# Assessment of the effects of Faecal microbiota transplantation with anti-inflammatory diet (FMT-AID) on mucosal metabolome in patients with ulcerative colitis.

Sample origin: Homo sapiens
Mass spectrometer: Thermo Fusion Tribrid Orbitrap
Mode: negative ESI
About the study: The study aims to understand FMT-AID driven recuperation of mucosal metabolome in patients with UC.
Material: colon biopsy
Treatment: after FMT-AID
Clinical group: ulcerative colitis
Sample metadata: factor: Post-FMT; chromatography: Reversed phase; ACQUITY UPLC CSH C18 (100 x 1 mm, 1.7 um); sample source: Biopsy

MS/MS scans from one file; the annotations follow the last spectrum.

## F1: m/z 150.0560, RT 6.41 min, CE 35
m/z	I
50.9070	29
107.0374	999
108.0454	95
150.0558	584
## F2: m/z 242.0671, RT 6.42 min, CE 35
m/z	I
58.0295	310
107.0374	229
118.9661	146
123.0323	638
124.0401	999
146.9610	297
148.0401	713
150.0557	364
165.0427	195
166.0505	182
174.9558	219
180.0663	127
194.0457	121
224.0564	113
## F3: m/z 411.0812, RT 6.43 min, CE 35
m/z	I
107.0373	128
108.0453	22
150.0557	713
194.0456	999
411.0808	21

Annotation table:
F1 (150.0560): Ion C8H8NO2-, likely [M-H]- of C8H9NO2; structure open.
Annotated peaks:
150.0558 C8H8NO2- (precursor)
108.0454 C6H6NO- (C2H2O lost)
107.0374 C6H5NO-•
Structure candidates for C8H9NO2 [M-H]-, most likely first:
Acetaminophen, CC(=O)Nc1ccc(O)cc1 (0.11)
2-Acetamidophenol, CC(=O)Nc1ccccc1O (0.11)
none of these (0.78)
F2 (242.0671): Ion C10H12NO6-, likely [M-H]- of C10H13NO6; structure open.
Annotated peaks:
224.0564 C10H10NO5- (H2O lost)
194.0457 C9H8NO4- (CH4O2 lost)
180.0663 C9H10NO3- (CH2O3 lost)
166.0505 C8H8NO3- (C2H4O3 lost)
165.0427 C8H7NO3-•
150.0557 C8H8NO2- (C2H4O4 lost)
148.0401 C8H6NO2- (C2H6O4 lost)
124.0401 C6H6NO2-
123.0323 C6H5NO2-•
107.0374 C6H5NO-•
58.0295 C2H4NO-
F3 (411.0812): Ion formula C18H16N2NaO8-; adduct and structure open. Another ion of the same compound would help confirm this. Estimated probability 0.98.
Annotated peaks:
411.0808 C18H16N2NaO8- (precursor)
194.0456 C9H8NO4-
150.0557 C8H8NO2-
107.0373 C6H5NO-•
